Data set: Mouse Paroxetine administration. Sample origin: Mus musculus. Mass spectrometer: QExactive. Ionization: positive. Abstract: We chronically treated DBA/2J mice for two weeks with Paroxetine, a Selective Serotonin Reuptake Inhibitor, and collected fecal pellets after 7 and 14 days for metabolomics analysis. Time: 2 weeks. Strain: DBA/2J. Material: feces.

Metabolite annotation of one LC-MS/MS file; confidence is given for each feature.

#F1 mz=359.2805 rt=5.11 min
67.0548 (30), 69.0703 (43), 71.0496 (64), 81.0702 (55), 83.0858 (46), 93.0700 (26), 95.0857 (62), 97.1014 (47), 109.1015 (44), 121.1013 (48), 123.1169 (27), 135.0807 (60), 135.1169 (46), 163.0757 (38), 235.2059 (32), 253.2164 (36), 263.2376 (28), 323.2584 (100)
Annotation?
Ion C20H39O5+, likely [M+H]+ of C20H38O5; structure open.
Peak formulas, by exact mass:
  67.0548 C5H7+
  69.0703 C5H9+
  71.0496 C4H7O+
  81.0702 C6H9+
  83.0858 C6H11+
  93.0700 C7H9+
  95.0857 C7H11+
  97.1014 C7H13+
  109.1015 C8H13+
  121.1013 C9H13+
  123.1169 C9H15+
  135.0807 C9H11O+
  135.1169 C10H15+
  163.0757 C10H11O2+
  253.2164 C16H29O2+
  263.2376 C18H31O+ loss of C2H8O4
  323.2584 C20H35O3+ loss of 2 H2O

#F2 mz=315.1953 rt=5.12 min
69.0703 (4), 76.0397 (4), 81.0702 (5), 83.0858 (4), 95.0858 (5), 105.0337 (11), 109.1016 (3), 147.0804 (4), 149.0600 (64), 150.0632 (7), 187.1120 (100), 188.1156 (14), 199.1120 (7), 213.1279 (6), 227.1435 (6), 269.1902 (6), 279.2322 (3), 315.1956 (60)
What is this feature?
Formula C20H26O3, ion [M+H]+. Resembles 1,4a-dimethyl-9-oxo-7-propan-2-yl-3,4,10,10a-tetrahydro-2H-phenanthrene-1-carboxylic acid (C1CCC(C)(C(=O)O)C2CC(=O)c3cc(C(C)C)ccc3C12C) but not peak for peak; possibly an isomer. Compound class: Lipids and lipid-like molecules > Prenol lipids.
Peak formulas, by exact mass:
  147.0804 C10H11O+
  187.1120 C13H15O+
  199.1120 C14H15O+
  213.1279 C15H17O+
  227.1435 C16H19O+ loss of C4H8O2
  269.1902 C19H25O+ loss of CH2O2
  315.1956 C20H27O3+ (precursor)

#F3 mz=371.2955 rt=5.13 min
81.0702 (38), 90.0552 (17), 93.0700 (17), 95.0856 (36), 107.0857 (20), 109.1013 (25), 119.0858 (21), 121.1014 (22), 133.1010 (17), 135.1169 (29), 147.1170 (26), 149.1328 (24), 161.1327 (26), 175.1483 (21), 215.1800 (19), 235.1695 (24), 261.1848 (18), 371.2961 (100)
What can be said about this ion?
Composition C25H39O2+; not identified further. Class: Steroids and steroid derivatives.
Peak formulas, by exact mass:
  81.0702 C6H9+
  93.0700 C7H9+
  95.0856 C7H11+
  107.0857 C8H11+
  109.1013 C8H13+
  119.0858 C9H11+
  121.1014 C9H13+
  133.1010 C10H13+
  135.1169 C10H15+
  147.1170 C11H15+
  149.1328 C11H17+
  161.1327 C12H17+
  175.1483 C13H19+
  215.1800 C16H23+
  235.1695 C15H23O2+
  261.1848 C17H25O2+
  371.2961 C25H39O2+ (precursor)

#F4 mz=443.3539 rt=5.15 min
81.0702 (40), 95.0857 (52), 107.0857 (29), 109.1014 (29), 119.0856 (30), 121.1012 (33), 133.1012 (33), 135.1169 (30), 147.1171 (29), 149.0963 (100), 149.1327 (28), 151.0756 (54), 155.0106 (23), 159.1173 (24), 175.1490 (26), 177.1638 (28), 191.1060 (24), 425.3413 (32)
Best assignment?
Ion C29H47O3+, likely [M+H]+ of C29H46O3; structure open. Class: Prenol lipids.
Peak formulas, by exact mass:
  81.0702 C6H9+
  95.0857 C7H11+
  107.0857 C8H11+
  109.1014 C8H13+
  119.0856 C9H11+
  121.1012 C9H13+
  133.1012 C10H13+
  135.1169 C10H15+
  147.1171 C11H15+
  149.0963 C10H13O+
  149.1327 C11H17+
  151.0756 C9H11O2+
  159.1173 C12H15+
  175.1490 C13H19+
  177.1638 C13H21+
  191.1060 C12H15O2+
  425.3413 C29H45O2+ loss of H2O

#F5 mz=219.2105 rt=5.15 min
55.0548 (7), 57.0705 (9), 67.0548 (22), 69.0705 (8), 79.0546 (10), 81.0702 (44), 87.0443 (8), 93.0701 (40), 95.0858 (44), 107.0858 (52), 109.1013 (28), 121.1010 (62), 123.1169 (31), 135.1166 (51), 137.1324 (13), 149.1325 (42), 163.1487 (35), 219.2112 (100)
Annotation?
Composition C16H27+; not identified further.
Peak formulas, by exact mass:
  55.0548 C4H7+
  57.0705 C4H9+
  67.0548 C5H7+
  69.0705 C5H9+
  79.0546 C6H7+
  81.0702 C6H9+
  93.0701 C7H9+
  95.0858 C7H11+
  107.0858 C8H11+
  109.1013 C8H13+
  121.1010 C9H13+ loss of C7H14
  123.1169 C9H15+ loss of C7H12
  135.1166 C10H15+ loss of C6H12
  137.1324 C10H17+ loss of C6H10
  149.1325 C11H17+ loss of C5H10
  163.1487 C12H19+ loss of C4H8
  219.2112 C16H27+ (precursor)

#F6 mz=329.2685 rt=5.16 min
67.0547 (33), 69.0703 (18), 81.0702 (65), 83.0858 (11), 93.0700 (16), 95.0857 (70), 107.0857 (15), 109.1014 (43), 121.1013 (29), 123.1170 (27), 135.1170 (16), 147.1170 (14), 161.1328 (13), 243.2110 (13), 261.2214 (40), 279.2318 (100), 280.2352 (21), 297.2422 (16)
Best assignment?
Level 3: related to the [M+H]+ ion of 8-hydroxy-8-(3-octyloxiran-2-yl)octanoic acid, CCCCCCCCC1OC1C(O)CCCCCCC(=O)O, with +CH2 (+14.0157 Da). Likely C19H36O4, observed as [M+H]+. Suggests one more CH2 (methylated form or homolog). Treat the relationship as a lead only.
Peak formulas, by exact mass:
  81.0702 C6H9+
  83.0858 C6H11+
  93.0700 C7H9+
  95.0857 C7H11+
  107.0857 C8H11+
  109.1014 C8H13+
  121.1013 C9H13+
  123.1170 C9H15+
  135.1170 C10H15+
  147.1170 C11H15+
  161.1328 C12H17+
  243.2110 C18H27+ loss of CH10O4
  261.2214 C18H29O+ loss of CH8O3
  279.2318 C18H31O2+ loss of CH6O2

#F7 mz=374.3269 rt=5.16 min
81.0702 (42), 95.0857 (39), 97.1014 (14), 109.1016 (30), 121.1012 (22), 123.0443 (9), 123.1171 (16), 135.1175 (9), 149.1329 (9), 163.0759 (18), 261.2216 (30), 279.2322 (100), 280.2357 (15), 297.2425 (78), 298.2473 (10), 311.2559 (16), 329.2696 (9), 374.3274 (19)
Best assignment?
Composition C21H44NO4+; not identified further.
Peak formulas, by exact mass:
  81.0702 C6H9+
  95.0857 C7H11+
  97.1014 C7H13+
  109.1016 C8H13+
  121.1012 C9H13+
  123.0443 C7H7O2+
  123.1171 C9H15+
  135.1175 C10H15+
  149.1329 C11H17+
  261.2216 C18H29O+
  279.2322 C18H31O2+ loss of C3H13NO2
  297.2425 C18H33O3+ loss of C3H11NO
  329.2696 C19H37O4+ loss of C2H7N
  374.3274 C21H44NO4+ (precursor)

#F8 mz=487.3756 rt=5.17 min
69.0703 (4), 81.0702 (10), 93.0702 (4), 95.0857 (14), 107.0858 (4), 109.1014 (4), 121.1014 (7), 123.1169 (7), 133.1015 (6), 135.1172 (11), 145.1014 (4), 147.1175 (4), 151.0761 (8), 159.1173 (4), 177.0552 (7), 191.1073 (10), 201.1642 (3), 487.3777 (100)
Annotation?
Precursor ion composition C31H51O4+; no structure assigned.
Peak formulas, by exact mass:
  69.0703 C5H9+
  81.0702 C6H9+
  93.0702 C7H9+
  95.0857 C7H11+
  107.0858 C8H11+
  109.1014 C8H13+
  121.1014 C9H13+
  123.1169 C9H15+
  133.1015 C10H13+
  135.1172 C10H15+
  145.1014 C11H13+
  147.1175 C11H15+
  151.0761 C9H11O2+
  159.1173 C12H15+
  177.0552 C10H9O3+
  191.1073 C12H15O2+
  201.1642 C15H21+
  487.3777 C31H51O4+ (precursor)
